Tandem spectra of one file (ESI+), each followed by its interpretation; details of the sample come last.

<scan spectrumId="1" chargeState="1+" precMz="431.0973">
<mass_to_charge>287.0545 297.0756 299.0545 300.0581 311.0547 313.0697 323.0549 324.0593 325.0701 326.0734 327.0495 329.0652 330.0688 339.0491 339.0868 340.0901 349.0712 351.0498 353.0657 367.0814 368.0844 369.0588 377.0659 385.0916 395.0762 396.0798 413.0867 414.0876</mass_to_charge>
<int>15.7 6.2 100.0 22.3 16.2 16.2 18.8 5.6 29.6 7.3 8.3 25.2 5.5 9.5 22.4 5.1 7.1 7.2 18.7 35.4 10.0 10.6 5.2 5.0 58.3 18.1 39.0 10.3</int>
<label>"C15H11O6+" "C17H13O5+" "C16H11O6+" "" "C17H11O6+" "C17H13O6+" "" "" "C18H13O6+" "" "C17H11O7+" "C17H13O7+" "" "" "C19H15O6+ (loss of C2H4O4)" "" "C20H13O6+ (loss of CH6O4)" "" "C19H13O7+ (loss of C2H6O3)" "C20H15O7+ (loss of CH2O2 + H2O)" "" "" "C21H13O7+ (loss of 3 H2O)" "" "C21H15O8+ (loss of 2 H2O)" "" "C21H17O9+ (loss of H2O)" ""</label>
</scan>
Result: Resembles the [M+H-H2O]+ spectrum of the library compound (O=C1c2c(O)cc(O)cc2OC(c2ccc(O)c(OC3OC(CO)C(O)C(O)C3O)c2)C1O, m/z 449.1078); the precursor differs by -H2O. That gives C21H19O10+. Treat the relationship as a lead only. tR 2.7 min.

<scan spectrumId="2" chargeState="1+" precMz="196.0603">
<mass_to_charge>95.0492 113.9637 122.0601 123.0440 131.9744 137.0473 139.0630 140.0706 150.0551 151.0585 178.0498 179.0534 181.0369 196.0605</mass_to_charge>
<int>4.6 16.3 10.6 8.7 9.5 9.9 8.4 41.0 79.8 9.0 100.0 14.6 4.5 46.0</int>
<label>"C6H7O+" "" "C7H8NO+ (loss of C2H2O3)" "C7H7O2+ (loss of C2H3NO2)" "" "" "" "C7H10NO2+ (loss of C2O2)" "C8H8NO2+ (loss of CH2O2)" "" "C9H8NO3+ (loss of H2O)" "" "" "precursor"</label>
</scan>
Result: Likely formula C9H9NO4 ([M+H]+, ion C9H10NO4+). Estimated probability 0.98. tR 2.8 min.
Chance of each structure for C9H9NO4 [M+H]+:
2-Hydroxy-7-methoxy-2H-1,4-benzoxazin-3(4H)-one, COc1ccc2c(c1)OC(O)C(=O)N2 0.42
not listed 0.58

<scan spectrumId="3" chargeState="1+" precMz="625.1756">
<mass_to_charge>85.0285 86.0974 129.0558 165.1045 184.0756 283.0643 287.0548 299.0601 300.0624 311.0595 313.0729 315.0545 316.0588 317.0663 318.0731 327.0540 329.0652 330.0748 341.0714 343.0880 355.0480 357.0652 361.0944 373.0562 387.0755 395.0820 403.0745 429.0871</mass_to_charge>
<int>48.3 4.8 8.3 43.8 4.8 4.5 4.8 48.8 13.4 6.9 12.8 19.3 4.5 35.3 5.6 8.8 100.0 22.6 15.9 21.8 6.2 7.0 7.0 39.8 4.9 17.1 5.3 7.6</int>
<label>"C4H5O2+" "" "" "" "" "C9H15O10+" "C15H11O6+" "C9H15O11+" "" "C10H15O11+" "" "C9H15O12+" "" "C16H13O7+" "" "C10H15O12+" "C17H13O7+" "C17H14O7+•" "C11H17O12+" "C11H19O12+" "" "C11H17O13+" "" "C18H13O9+" "C12H19O14+" "C14H19O13+" "C12H19O15+" "C14H21O15+"</label>
</scan>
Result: The ion is C28H33O16+. Estimated probability 0.94. tR 2.8 min.

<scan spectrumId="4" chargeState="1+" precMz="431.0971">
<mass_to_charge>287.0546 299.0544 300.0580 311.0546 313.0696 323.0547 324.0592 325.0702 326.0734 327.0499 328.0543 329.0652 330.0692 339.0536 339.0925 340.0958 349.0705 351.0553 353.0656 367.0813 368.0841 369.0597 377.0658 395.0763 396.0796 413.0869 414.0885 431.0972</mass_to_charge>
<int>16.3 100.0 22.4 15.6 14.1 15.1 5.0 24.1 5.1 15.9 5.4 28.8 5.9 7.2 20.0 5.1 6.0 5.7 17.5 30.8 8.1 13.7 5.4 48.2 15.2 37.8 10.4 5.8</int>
<label>"C15H11O6+" "C16H11O6+" "" "C17H11O6+" "C17H13O6+" "C18H11O6+" "" "C18H13O6+" "" "C17H11O7+" "" "C17H13O7+" "" "" "" "" "C20H13O6+ (loss of CH6O4)" "" "C19H13O7+ (loss of C2H6O3)" "C20H15O7+ (loss of CH2O2 + H2O)" "" "C19H13O8+ (loss of C2H6O2)" "C21H13O7+ (loss of 3 H2O)" "C21H15O8+ (loss of 2 H2O)" "" "C21H17O9+ (loss of H2O)" "" "precursor"</label>
</scan>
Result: The ion is C21H19O10+. Class: Flavonoids. Estimated probability 0.99. tR 2.8 min.

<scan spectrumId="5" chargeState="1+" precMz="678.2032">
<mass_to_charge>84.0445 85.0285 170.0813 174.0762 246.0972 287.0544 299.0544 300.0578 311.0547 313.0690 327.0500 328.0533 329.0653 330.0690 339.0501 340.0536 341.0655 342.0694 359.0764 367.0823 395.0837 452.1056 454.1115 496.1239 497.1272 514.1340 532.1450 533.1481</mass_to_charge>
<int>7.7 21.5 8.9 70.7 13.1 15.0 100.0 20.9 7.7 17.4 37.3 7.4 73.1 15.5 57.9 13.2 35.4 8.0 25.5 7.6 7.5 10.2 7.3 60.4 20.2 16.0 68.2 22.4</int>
<label>"C4H6NO+" "C4H5O2+" "C8H12NO3+" "C7H12NO4+" "C10H16NO6+" "C15H11O6+" "C16H11O6+" "" "C17H11O6+" "C17H13O6+" "C17H11O7+" "" "C17H13O7+" "" "C18H11O7+" "" "C18H13O7+" "" "C18H15O8+" "C20H15O7+" "C14H19O13+" "C16H22NO14+" "C23H20NO9+" "C25H22NO10+" "" "C25H24NO11+" "C25H26NO12+" ""</label>
</scan>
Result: Likely formula C31H35NO16 ([M+H]+, ion C31H36NO16+). Estimated probability 0.92. tR 2.9 min.

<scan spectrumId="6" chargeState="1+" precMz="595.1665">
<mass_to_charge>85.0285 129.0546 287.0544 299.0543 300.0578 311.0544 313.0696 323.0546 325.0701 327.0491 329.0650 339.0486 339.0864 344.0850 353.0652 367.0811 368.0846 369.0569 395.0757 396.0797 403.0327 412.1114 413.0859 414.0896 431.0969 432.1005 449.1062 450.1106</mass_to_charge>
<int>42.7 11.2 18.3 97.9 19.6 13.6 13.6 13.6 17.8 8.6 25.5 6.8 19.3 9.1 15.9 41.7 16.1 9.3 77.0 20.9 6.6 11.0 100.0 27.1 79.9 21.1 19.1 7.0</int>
<label>"C4H5O2+" "C6H9O3+" "C15H11O6+" "C16H11O6+" "" "C17H11O6+" "C17H13O6+" "C18H11O6+" "C18H13O6+" "C17H11O7+" "C17H13O7+" "C18H11O7+" "C19H15O6+" "" "C19H13O7+" "C20H15O7+" "" "" "" "" "" "" "C21H17O9+" "" "C21H19O10+" "" "C21H21O11+" ""</label>
</scan>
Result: The ion is C27H31O15+. Estimated probability 1.00. tR 2.9 min.

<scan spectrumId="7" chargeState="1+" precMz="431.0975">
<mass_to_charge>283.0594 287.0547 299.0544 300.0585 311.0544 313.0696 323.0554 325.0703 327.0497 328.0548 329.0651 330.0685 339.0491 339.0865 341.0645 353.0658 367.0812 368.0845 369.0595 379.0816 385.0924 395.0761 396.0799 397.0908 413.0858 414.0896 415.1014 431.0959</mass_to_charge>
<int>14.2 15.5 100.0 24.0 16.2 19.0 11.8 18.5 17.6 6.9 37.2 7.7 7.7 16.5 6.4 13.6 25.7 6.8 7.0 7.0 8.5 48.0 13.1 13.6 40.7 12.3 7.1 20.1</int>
<label>"C16H11O5+" "C15H11O6+" "C16H11O6+" "" "C17H11O6+" "C17H13O6+" "" "C18H13O6+" "C17H11O7+" "" "C17H13O7+" "" "" "C19H15O6+ (loss of C2H4O4)" "" "C19H13O7+ (loss of C2H6O3)" "C20H15O7+ (loss of CH2O2 + H2O)" "" "" "" "" "C21H15O8+ (loss of 2 H2O)" "" "" "C21H17O9+ (loss of H2O)" "" "" "precursor"</label>
</scan>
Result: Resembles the [M+H-H2O]+ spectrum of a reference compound (O=C1c2c(O)cc(O)cc2OC(c2ccc(O)c(OC3OC(CO)C(O)C(O)C3O)c2)C1O, m/z 449.1078); the precursor differs by -H2O. Ion formula C21H19O10+. The link is tentative. Co-elutes with scan 6, which gives this ion as a fragment: possibly formed in the source. tR 2.9 min.

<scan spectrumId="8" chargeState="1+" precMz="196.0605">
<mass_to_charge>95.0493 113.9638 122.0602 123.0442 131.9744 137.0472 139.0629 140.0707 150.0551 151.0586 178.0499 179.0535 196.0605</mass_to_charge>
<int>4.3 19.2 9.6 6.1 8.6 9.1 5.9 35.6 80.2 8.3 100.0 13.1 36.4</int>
<label>"C6H7O+" "" "C7H8NO+ (loss of C2H2O3)" "C7H7O2+ (loss of C2H3NO2)" "" "" "" "C7H10NO2+ (loss of C2O2)" "C8H8NO2+ (loss of CH2O2)" "" "C9H8NO3+ (loss of H2O)" "" "precursor"</label>
</scan>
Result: Likely formula C9H9NO4 ([M+H]+, ion C9H10NO4+). Estimated probability 0.98. tR 3.0 min.
Chance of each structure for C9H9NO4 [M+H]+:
2-Hydroxy-7-methoxy-2H-1,4-benzoxazin-3(4H)-one, COc1ccc2c(c1)OC(O)C(=O)N2 0.42
not listed 0.58

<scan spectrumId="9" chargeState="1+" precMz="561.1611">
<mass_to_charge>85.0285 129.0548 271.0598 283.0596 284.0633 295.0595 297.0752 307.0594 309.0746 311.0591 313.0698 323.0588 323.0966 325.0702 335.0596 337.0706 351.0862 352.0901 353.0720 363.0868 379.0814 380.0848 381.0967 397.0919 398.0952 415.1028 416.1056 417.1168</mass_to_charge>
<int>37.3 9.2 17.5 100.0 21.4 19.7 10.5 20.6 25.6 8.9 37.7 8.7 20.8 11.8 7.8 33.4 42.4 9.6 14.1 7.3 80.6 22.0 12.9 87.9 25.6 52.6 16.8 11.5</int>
<label>"C4H5O2+" "C6H9O3+" "C15H11O5+" "C16H11O5+" "" "C17H11O5+" "C17H13O5+" "C18H11O5+" "C18H13O5+" "C10H15O11+" "C17H13O6+" "" "C12H19O10+" "C18H13O6+" "C12H15O11+" "C19H13O6+" "C20H15O6+" "" "C12H17O12+" "C21H15O6+" "C21H15O7+" "" "C21H17O7+" "C21H17O8+" "" "C21H19O9+" "" "C21H21O9+"</label>
</scan>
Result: cassiaoccidentalin A, CC1OC(c2c(O)cc3oc(-c4ccc(O)cc4)cc(=O)c3c2O)C(OC2OC(C)C(O)C(O)C2O)C(=O)C1O or a close isomer (C27H28O13, [M+H]+). Class: Flavonoids. Estimated probability 0.92. tR 3.1 min.
Chance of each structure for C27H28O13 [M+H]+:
cassiaoccidentalin A, CC1OC(c2c(O)cc3oc(-c4ccc(O)cc4)cc(=O)c3c2O)C(OC2OC(C)C(O)C(O)C2O)C(=O)C1O 0.17
CC1OC(c2c(O)cc(O)c3c(=O)cc(-c4ccc(O)cc4)oc23)C(OC2OC(C)C(O)C(O)C2O)C(=O)C1O 0.04
not listed 0.79

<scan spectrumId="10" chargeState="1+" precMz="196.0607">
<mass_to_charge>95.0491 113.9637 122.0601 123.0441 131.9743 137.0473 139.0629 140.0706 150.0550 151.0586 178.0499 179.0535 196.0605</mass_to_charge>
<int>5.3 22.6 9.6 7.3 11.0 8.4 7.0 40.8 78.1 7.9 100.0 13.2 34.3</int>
<label>"C6H7O+" "" "C7H8NO+ (loss of C2H2O3)" "C7H7O2+ (loss of C2H3NO2)" "" "" "" "C7H10NO2+ (loss of C2O2)" "C8H8NO2+ (loss of CH2O2)" "" "C9H8NO3+ (loss of H2O)" "" "precursor"</label>
</scan>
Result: The ion is C9H10NO4+. Estimated probability 1.00. tR 3.1 min.

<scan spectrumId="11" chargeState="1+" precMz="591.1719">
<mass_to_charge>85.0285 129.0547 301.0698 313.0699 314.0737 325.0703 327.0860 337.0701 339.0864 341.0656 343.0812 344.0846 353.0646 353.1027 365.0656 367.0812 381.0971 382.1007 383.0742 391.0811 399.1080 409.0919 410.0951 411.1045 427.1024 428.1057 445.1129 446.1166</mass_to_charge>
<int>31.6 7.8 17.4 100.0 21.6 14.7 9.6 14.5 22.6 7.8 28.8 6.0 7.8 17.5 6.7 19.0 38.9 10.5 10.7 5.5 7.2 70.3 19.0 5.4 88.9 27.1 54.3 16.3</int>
<label>"C4H5O2+" "C6H9O3+" "C16H13O6+" "C17H13O6+" "" "C18H13O6+" "C18H15O6+" "C19H13O6+" "C19H15O6+" "C18H13O7+" "C18H15O7+" "" "C19H13O7+" "C20H17O6+" "C20H13O7+" "C20H15O7+" "C21H17O7+" "" "C20H15O8+" "" "C21H19O8+" "C22H17O8+" "" "" "C22H19O9+" "" "C22H21O10+" ""</label>
</scan>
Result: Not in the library, but it fragments like Cassiaoccidentalin A (CC1OC(c2c(O)cc3oc(-c4ccc(O)cc4)cc(=O)c3c2O)C(OC2OC(C)C(O)C(O)C2O)C(=O)C1O) offset by +30.0106 = +CH2O. Likely C28H30O14, observed as [M+H]+. The scaffold is a hypothesis. tR 3.1 min.

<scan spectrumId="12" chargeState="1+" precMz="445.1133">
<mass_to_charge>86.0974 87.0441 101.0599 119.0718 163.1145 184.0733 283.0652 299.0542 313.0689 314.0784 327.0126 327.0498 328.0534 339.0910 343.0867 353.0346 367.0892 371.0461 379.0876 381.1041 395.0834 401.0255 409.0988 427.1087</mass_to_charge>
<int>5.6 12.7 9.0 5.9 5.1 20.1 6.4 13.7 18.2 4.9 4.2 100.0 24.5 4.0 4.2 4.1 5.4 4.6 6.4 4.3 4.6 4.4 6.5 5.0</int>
<label>"" "C4H7O2+" "C5H9O2+" "" "" "C9H12O4+•" "" "C16H11O6+" "C17H13O6+" "" "" "C17H11O7+" "" "" "" "" "" "" "" "" "" "" "" ""</label>
</scan>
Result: The ion is C22H21O10+. Another ion of the same compound would help confirm this. Estimated probability 0.90. tR 3.2 min.

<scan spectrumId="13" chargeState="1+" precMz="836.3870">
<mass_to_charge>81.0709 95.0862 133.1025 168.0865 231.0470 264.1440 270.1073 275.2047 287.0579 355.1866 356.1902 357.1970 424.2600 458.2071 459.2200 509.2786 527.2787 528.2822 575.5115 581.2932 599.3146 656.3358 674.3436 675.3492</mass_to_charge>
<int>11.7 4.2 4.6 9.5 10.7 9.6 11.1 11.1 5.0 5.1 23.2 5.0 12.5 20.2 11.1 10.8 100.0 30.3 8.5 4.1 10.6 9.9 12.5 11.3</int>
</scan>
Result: Unknown. tR 3.4 min.

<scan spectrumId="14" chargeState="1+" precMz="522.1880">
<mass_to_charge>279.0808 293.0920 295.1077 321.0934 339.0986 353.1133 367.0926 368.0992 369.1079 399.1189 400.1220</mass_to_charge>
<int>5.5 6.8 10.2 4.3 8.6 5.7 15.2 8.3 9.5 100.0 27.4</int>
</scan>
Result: Unassigned. tR 3.5 min.

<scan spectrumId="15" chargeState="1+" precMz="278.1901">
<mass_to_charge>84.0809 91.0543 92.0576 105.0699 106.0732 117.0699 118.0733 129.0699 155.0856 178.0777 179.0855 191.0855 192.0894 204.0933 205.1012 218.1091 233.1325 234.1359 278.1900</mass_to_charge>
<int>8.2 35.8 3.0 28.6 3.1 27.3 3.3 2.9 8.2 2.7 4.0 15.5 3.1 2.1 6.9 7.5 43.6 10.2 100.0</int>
<label>"C5H10N+" "C7H7+ benzyl/tropylium" "" "C8H9+" "" "C9H9+" "" "C10H9+" "C12H11+" "" "C14H11+ (loss of C6H13N)" "C15H11+ (loss of C5H13N)" "" "" "C16H13+ (piece *C=C1c2ccccc2CCc2ccccc21)" "C17H14+•" "C18H17+ (loss of C2H7N)" "" "precursor"</label>
</scan>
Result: [M+H]+ of Amitriptyline (C20H23N); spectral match. CN(C)CCC=C1c2ccccc2CCc2ccccc21. Class: Benzenoids / Dibenzocycloheptenes. tR 3.8 min.

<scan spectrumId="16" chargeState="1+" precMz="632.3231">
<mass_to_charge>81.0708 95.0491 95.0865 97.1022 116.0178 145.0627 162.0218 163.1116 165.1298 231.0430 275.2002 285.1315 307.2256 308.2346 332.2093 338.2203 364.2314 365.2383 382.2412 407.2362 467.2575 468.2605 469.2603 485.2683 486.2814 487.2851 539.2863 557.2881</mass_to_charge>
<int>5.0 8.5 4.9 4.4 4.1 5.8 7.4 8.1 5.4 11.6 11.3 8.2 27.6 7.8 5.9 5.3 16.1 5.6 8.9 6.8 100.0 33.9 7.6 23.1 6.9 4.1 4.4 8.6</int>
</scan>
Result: Unassigned. tR 4.0 min.

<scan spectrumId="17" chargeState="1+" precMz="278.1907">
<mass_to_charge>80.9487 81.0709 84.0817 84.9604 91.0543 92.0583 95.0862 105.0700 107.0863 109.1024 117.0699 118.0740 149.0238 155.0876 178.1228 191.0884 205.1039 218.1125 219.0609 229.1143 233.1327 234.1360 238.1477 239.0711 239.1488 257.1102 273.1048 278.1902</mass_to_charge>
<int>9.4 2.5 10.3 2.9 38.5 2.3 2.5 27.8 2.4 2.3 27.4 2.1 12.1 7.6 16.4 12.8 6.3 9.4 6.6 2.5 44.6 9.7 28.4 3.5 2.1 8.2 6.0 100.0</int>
<label>"" "C6H9+" "C5H10N+" "" "C7H7+" "" "C7H11+" "C8H9+" "C8H11+" "" "C9H9+" "" "" "" "" "" "" "" "" "" "C18H17+ (loss of C2H7N)" "" "" "" "" "" "" "precursor"</label>
</scan>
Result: The ion is C20H24N+. Class: Dibenzocycloheptenes. Estimated probability 1.00. tR 4.0 min.

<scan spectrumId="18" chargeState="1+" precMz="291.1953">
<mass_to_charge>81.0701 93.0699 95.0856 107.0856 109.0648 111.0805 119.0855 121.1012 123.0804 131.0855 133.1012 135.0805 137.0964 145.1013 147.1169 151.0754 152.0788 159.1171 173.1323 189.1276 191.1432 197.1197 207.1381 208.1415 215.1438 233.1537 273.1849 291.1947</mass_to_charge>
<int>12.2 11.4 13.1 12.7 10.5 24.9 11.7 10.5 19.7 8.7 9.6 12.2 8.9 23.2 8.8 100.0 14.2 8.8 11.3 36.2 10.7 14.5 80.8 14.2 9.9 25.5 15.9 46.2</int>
<label>"C6H9+" "C7H9+" "C7H11+" "C8H11+" "C7H9O+" "C7H11O+" "C9H11+" "C9H13+" "C8H11O+" "C10H11+" "C10H13+" "C9H11O+" "C9H13O+" "C11H13+" "C11H15+" "C9H11O2+" "" "C12H15+" "C13H17+" "C13H17O+" "C13H19O+" "" "C13H19O2+ (loss of C5H8O)" "" "C15H19O+ (loss of C3H8O2)" "C15H21O2+ (loss of C3H6O)" "C18H25O2+ (loss of H2O)" "precursor"</label>
</scan>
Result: The ion is C18H27O3+. Estimated probability 0.99. tR 4.0 min.

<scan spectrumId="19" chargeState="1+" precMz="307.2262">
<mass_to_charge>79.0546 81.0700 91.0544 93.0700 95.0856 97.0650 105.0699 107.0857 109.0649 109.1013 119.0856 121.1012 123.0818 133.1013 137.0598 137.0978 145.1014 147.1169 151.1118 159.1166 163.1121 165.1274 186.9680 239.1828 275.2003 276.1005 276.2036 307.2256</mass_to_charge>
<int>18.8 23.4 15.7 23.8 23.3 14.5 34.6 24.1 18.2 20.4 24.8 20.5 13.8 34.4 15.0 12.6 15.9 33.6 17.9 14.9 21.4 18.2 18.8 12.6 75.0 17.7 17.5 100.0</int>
<label>"C6H7+" "C6H9+" "C7H7+" "C7H9+" "C7H11+" "C6H9O+" "C8H9+" "C8H11+" "C7H9O+" "C8H13+" "C9H11+" "C9H13+" "" "C10H13+" "" "" "C11H13+" "C11H15+" "C10H15O+" "C12H15+" "C11H15O+" "C11H17O+" "" "" "C18H27O2+ (loss of CH4O)" "" "" "precursor"</label>
</scan>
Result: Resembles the [M+H-2H2O]+ spectrum of FA 18:2;O3 (m/z 293.2111); the precursor differs by +CH2. That gives C19H31O3+. Probably one more CH2 (methylated form or homolog); the site is not known. The scaffold is a hypothesis. tR 4.1 min.

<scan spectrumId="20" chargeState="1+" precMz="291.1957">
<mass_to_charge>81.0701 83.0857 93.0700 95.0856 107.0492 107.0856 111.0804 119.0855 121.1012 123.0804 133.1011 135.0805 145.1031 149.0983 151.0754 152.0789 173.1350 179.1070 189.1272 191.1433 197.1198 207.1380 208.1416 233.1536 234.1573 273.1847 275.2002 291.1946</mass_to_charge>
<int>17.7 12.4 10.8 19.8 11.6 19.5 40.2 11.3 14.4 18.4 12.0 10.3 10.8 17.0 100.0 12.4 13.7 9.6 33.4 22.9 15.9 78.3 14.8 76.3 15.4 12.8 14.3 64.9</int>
<label>"C6H9+" "C6H11+" "C7H9+" "C7H11+" "C7H7O+" "C8H11+" "C7H11O+" "C9H11+" "C9H13+" "C8H11O+" "C10H13+" "C9H11O+" "" "" "C9H11O2+" "" "" "C11H15O2+" "C13H17O+" "C13H19O+" "" "C13H19O2+ (loss of C5H8O)" "" "C15H21O2+ (loss of C3H6O)" "" "C18H25O2+ (loss of H2O)" "" "precursor"</label>
</scan>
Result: The ion is C18H27O3+. Estimated probability 0.99. tR 4.1 min.

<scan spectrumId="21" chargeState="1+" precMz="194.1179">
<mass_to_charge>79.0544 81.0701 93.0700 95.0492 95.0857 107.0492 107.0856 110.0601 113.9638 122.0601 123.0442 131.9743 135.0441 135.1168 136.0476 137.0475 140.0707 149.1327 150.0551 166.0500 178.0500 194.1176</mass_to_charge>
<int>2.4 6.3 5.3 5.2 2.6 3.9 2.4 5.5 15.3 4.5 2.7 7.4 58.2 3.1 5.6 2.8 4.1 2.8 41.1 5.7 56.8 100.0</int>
<label>"C6H7+" "C6H9+" "C7H9+" "C6H7O+ (loss of C5H9NO)" "C7H11+ (loss of C4H5NO2)" "C7H7O+ (loss of C4H9NO)" "C8H11+ (loss of C3H5NO2)" "C6H8NO+ (loss of C5H8O)" "" "C7H8NO+ (loss of C4H8O)" "C7H7O2+ (loss of C4H9N)" "" "C8H7O2+ (loss of C3H9N)" "C10H15+ (loss of CHNO2)" "" "" "C7H10NO2+ (loss of C4H6)" "" "C8H8NO2+ (loss of C3H8)" "" "" "precursor"</label>
</scan>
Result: The ion is C11H16NO2+. Estimated probability 0.97. tR 4.1 min.

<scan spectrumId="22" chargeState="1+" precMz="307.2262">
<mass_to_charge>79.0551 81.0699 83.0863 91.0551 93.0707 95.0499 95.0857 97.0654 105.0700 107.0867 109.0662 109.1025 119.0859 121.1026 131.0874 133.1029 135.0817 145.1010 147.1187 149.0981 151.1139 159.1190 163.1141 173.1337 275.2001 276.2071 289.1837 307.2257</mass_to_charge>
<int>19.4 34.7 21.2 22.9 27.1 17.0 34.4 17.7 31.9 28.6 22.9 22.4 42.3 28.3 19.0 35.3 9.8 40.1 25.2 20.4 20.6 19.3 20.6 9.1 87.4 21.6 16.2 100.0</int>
<label>"C6H7+" "C6H9+" "C6H11+" "C7H7+" "C7H9+" "C6H7O+" "C7H11+" "C6H9O+" "C8H9+" "" "" "" "C9H11+" "" "" "" "" "C11H13+" "" "" "" "" "" "C13H17+" "C18H27O2+ (loss of CH4O)" "C18H28O2+•" "" "precursor"</label>
</scan>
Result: The ion is C19H31O3+. Estimated probability 1.00. tR 4.1 min.
Chance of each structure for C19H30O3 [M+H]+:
CCC=CCC1C(=O)C=CC1CCCCCCCC(=O)OC 0.10
not listed 0.90

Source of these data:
Organism or sample type: Zea mays
Mass spectrometer: Q-Exactive
Preparation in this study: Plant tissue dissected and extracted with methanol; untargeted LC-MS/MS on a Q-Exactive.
Extract: methanol
Material: corn plant tissue
Treatment: untreated control
Data set: Corn-Bacillus Interaction V
Tags: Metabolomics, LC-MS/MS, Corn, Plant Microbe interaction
